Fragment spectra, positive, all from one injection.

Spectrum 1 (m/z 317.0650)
317.065   1.00 [C16H13O7+ (precursor)]
302.042   0.18 [C15H10O7+•]
98.060   0.10
153.018   0.09 [C7H5O4+]
252.159   0.06
274.047   0.06 [C14H10O6+•]
285.039   0.05 [C15H9O6+ loss of CH4O]
229.050   0.03 [C13H9O4+ loss of C3H4O3]
253.163   0.03
257.044   0.03 [C14H9O5+ loss of C2H4O2]
86.060   0.03
126.055   0.03
87.044   0.02 [C4H7O2+]
149.096   0.02
273.039   0.02 [C14H9O6+ loss of C2H4O]
246.052   0.01
228.042   0.01
121.101   0.01
99.063   0.01
93.033   0.01 [C6H5O+]
121.029   0.01 [C7H5O2+]
93.070   0.01
Interpretation: The ion is C16H13O7+. Observed at 511 s.

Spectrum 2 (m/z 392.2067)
254.102   1.00 [C12H16NO5+]
392.206   0.90 [C21H30NO6+ (precursor)]
173.133   0.59 [C13H17+]
199.148   0.56 [C15H19+]
133.101   0.52 [C10H13+]
180.066   0.51 [C9H10NO3+]
131.086   0.38 [C10H11+]
119.086   0.36 [C9H11+]
157.101   0.35 [C12H13+]
217.159   0.31 [C15H21O+]
105.070   0.30 [C8H9+]
252.086   0.27 [C12H14NO5+]
374.197   0.26 [C21H28NO5+ loss of H2O]
178.050   0.23 [C9H8NO3+]
110.096   0.22 [C7H12N+]
162.055   0.21 [C9H8NO2+]
79.054   0.21 [C6H7+]
143.085   0.21 [C11H11+]
107.085   0.20 [C8H11+]
106.065   0.19 [C7H8N+]
145.101   0.18 [C11H13+]
136.075   0.18 [C8H10NO+]
Interpretation: Ion C21H30NO6+, likely [M+H]+ of C21H29NO6; structure open. Observed at 535 s.

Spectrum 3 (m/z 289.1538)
186.128   1.00 [C13H16N+]
88.039   0.99 [C3H6NO2+]
130.065   0.95 [C9H8N+]
243.149   0.90 [C15H19N2O+ loss of CH2O2]
144.102   0.56 [C7H14NO2+]
271.144   0.47 [C16H19N2O2+ loss of H2O]
98.096   0.33 [C6H12N+]
289.153   0.29 [C16H21N2O3+ (precursor)]
169.076   0.17 [C11H9N2+]
85.028   0.11 [C4H5O2+]
225.139   0.10 [C15H17N2+ loss of CH2O2 + H2O]
116.107   0.10 [C6H14NO+]
97.029   0.09 [C5H5O2+]
186.992   0.08
81.070   0.06 [C6H9+]
158.060   0.06 [C10H8NO+]
118.065   0.05 [C8H8N+]
84.081   0.05 [C5H10N+]
231.083   0.04
157.076   0.04
144.081   0.04
145.050   0.04
Interpretation: Ion C16H21N2O3+, likely [M+H]+ of C16H20N2O3; structure open. Observed at 523 s.
Structure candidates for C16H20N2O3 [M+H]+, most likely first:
CC(C)CC(NCC(=O)c1c[nH]c2ccccc12)C(=O)O (in silico): 0.17
not listed: 0.83

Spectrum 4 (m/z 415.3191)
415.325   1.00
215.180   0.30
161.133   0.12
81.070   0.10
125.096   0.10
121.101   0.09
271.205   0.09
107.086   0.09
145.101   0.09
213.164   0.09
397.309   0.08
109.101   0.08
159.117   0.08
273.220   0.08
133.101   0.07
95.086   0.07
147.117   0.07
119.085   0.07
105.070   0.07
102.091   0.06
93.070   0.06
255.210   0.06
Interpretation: Unknown. Observed at 520 s.

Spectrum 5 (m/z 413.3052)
413.305   1.00 [C27H41O3+ (precursor)]
255.210   0.75
81.070   0.63 [C6H9+]
139.112   0.41 [C9H15O+]
213.164   0.40 [C16H21+]
95.085   0.32 [C7H11+]
159.117   0.31 [C12H15+]
161.133   0.30 [C12H17+]
157.101   0.29 [C12H13+]
107.086   0.26 [C8H11+]
145.101   0.25 [C11H13+]
395.295   0.24 [C27H39O2+ loss of H2O]
105.070   0.23 [C8H9+]
271.169   0.23
211.148   0.22 [C16H19+]
147.117   0.21 [C11H15+]
99.080   0.21
93.070   0.21 [C7H9+]
119.086   0.21 [C9H11+]
121.101   0.20 [C9H13+]
135.117   0.20 [C10H15+]
131.085   0.19 [C10H11+]
Interpretation: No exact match. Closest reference: 9-acetyl-17-hydroxy-10,14-dimethyl-20-oxahexacyclo[11.9.0.0<2,10>.0<4,9>.0<14, 19>.0<19,21>]docosane, CC(=O)C12CCCCC1CC1C3CC4OC45CC(O)CCC5(C)C3CCC12C ([M+H-H2O]+ 369.2788), shifted by +44.0262 (+C2H4O). Ion formula C27H41O3+. The formula is firmer than the structure. Observed at 529 s.

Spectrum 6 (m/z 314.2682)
314.268   1.00 [C18H36NO3+ (precursor)]
296.258   0.55 [C18H34NO2+ loss of H2O]
278.247   0.18 [C18H32NO+ loss of 2 H2O]
81.070   0.17 [C6H9+]
95.086   0.13 [C7H11+]
71.086   0.07
97.101   0.06 [C7H13+]
79.054   0.06 [C6H7+]
93.070   0.05 [C7H9+]
107.086   0.05 [C8H11+]
141.128   0.05
83.086   0.05 [C6H11+]
121.101   0.05 [C9H13+]
135.117   0.05 [C10H15+]
109.101   0.04 [C8H13+]
182.154   0.04 [C11H20NO+]
251.236   0.04 [C17H31O+ loss of CH5NO2]
123.117   0.03 [C9H15+]
155.143   0.03
125.096   0.03
168.174   0.02 [C11H22N+]
260.237   0.02 [C18H30N+ loss of 3 H2O]
Interpretation: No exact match. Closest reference: FA 18:2;O ([M+H]+ 297.2424), shifted by +17.0265 (+H3N). Ion formula C18H36NO3+. The link is tentative. Observed at 549 s.

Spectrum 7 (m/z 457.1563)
85.028   1.00 [C4H5O2+]
97.028   0.70 [C5H5O2+]
73.029   0.63 [C3H5O2+]
115.039   0.54 [C5H7O3+]
145.049   0.53 [C6H9O4+]
127.039   0.36 [C6H7O3+]
130.050   0.24
147.076   0.18
84.044   0.17
163.060   0.11 [C6H11O5+]
133.049   0.10 [C5H9O4+]
91.039   0.10 [C3H7O3+]
109.028   0.08 [C6H5O2+]
447.347   0.06
81.034   0.06 [C5H5O+]
241.070   0.05 [C11H13O6+]
101.071   0.05
87.044   0.05 [C4H7O2+]
99.044   0.05 [C5H7O2+]
416.353   0.04
223.060   0.04
295.102   0.03
Interpretation: The ion is C17H29O14+. Observed at 517 s.

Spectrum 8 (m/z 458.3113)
214.144   1.00 [C11H20NO3+]
98.060   0.69 [C5H8NO+]
196.133   0.30 [C11H18NO2+]
458.311   0.23 [C24H44NO7+ (precursor)]
86.060   0.22 [C4H8NO+]
87.044   0.20 [C4H7O2+]
85.028   0.18 [C4H5O2+]
97.028   0.18 [C5H5O2+]
73.029   0.16 [C3H5O2+]
147.138   0.15 [C8H19O2+]
160.043   0.15
111.080   0.14 [C7H11O+]
93.070   0.10 [C7H9+]
106.065   0.09 [C7H8N+]
114.037   0.09
115.039   0.09 [C5H7O3+]
145.050   0.09 [C6H9O4+]
84.045   0.09 [C4H6NO+]
130.050   0.08 [C5H8NO3+]
128.107   0.08 [C7H14NO+]
127.039   0.08 [C6H7O3+]
85.101   0.06 [C6H13+]
Interpretation: Tentative composition C24H44NO7+. Observed at 535 s.

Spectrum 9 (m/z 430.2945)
121.065   1.00 [C8H9O+]
430.294   0.99 [C26H40NO4+ (precursor)]
412.282   0.17
93.070   0.16 [C7H9+]
95.049   0.16 [C6H7O+]
81.070   0.12 [C6H9+]
91.054   0.09 [C7H7+]
342.207   0.09 [C21H28NO3+ loss of C5H12O]
310.237   0.09 [C18H32NO3+]
98.060   0.09 [C5H8NO+]
79.054   0.08 [C6H7+]
200.165   0.08 [C11H22NO2+]
136.076   0.08 [C8H10NO+]
107.085   0.08 [C8H11+]
97.101   0.07 [C7H13+]
172.133   0.07 [C9H18NO2+]
119.086   0.05 [C9H11+]
107.049   0.05 [C7H7O+]
95.085   0.05 [C7H11+]
125.096   0.05 [C8H13O+]
222.149   0.05 [C13H20NO2+]
105.070   0.05 [C8H9+]
Interpretation: The ion is C26H40NO4+. Observed at 551 s.

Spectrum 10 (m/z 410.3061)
410.306   1.00 [C27H40NO2+ (precursor)]
269.190   0.12 [C19H25O+]
149.133   0.11 [C11H17+]
93.070   0.06 [C7H9+]
392.295   0.05 [C27H38NO+ loss of H2O]
173.096   0.05 [C12H13O+]
107.086   0.04 [C8H11+]
159.081   0.03 [C11H11O+]
147.080   0.03 [C10H11O+]
171.080   0.03 [C12H11O+]
121.065   0.03 [C8H9O+]
81.070   0.03 [C6H9+]
107.049   0.03 [C7H7O+]
133.065   0.03 [C9H9O+]
70.065   0.03 [C4H8N+]
142.123   0.03 [C8H16NO+]
126.128   0.02 [C8H16N+]
95.085   0.02 [C7H11+]
161.133   0.02 [C12H17+]
124.112   0.02 [C8H14N+]
175.112   0.02 [C12H15O+]
161.096   0.02 [C11H13O+]
Interpretation: The ion is best explained as C27H40NO2+. Observed at 543 s.

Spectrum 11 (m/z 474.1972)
191.107   1.00 [C12H15O2+]
151.075   0.66 [C9H11O2+]
136.062   0.57
150.078   0.17
85.028   0.15 [C4H5O2+]
414.337   0.12
127.039   0.10 [C6H7O3+]
87.055   0.10
97.028   0.09 [C5H5O2+]
273.222   0.09
209.117   0.08 [C12H17O3+]
161.133   0.07 [C12H17+]
447.347   0.07
93.070   0.07 [C7H9+]
107.086   0.07 [C8H11+]
95.085   0.06 [C7H11+]
145.050   0.06 [C6H9O4+]
84.081   0.06
109.029   0.06 [C6H5O2+]
109.101   0.06 [C8H13+]
133.060   0.06
175.075   0.05 [C11H11O2+]
Interpretation: Ion C21H32NO11+, likely [M+NH4]+ of C21H28O11; structure open. This ion alone may not settle the call. Observed at 545 s.

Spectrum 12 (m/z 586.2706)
85.065   1.00 [C5H9O+]
181.086   0.62 [C10H13O3+]
247.117   0.60 [C11H19O6+]
97.028   0.45 [C5H5O2+]
127.039   0.34 [C6H7O3+]
205.071   0.34 [C8H13O6+]
109.028   0.27 [C6H5O2+]
187.060   0.23 [C8H11O5+]
85.028   0.16 [C4H5O2+]
145.050   0.10 [C6H9O4+]
99.044   0.05 [C5H7O2+]
447.346   0.05
305.124   0.05 [C13H21O8+]
229.107   0.04 [C11H17O5+]
101.060   0.04
81.034   0.04
169.049   0.04
529.389   0.03
273.221   0.03
161.132   0.03
83.049   0.03
135.080   0.02
Interpretation: Ion C24H44NO15+, likely [M+NH4]+ of C24H40O15; structure open. Observed at 526 s.

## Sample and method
Sample origin: Solanum lycopersicum
MS platform: Q Exactive
Study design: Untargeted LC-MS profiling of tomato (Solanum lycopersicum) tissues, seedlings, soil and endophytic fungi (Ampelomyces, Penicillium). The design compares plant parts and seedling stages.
Sample: method: Scherzo column, positive ESI, Q Exactive; material: Seedling; time: 24h; extract: methanol-water (1:1)
Data set: Tomato Endophyte Positive Mode
